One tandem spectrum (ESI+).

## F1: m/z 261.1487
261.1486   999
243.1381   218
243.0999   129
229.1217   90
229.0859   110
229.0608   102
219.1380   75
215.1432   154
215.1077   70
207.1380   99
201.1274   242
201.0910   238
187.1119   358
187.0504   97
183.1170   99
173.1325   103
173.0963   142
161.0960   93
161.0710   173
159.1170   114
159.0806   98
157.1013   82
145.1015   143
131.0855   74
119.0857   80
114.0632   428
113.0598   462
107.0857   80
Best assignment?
Composition C16H21O3+; not identified further. tR 8.5 min.
Annotated peaks: 107.0857 C8H11+; 113.0598 C6H9O2+; 119.0857 C9H11+; 131.0855 C10H11+; 157.1013 C12H13+; 159.0806 C11H11O+; 159.1170 C12H15+; 161.0960 C11H13O+; 173.0963 C12H13O+; 173.1325 C13H17+; 183.1170 C14H15+; 187.1119 C13H15O+; 201.0910 C13H13O2+; 201.1274 C14H17O+; 207.1380 C13H19O2+; 215.1077 C14H15O2+; 215.1432 C15H19O+; 219.1380 C14H19O2+; 229.1217 C15H17O2+; 243.1381 C16H19O2+; 261.1486 precursor

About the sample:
Source given for the study: Ocean Environmental Samples
Mass spectrometer: Q Exactive
Method: Q Exactive
Title: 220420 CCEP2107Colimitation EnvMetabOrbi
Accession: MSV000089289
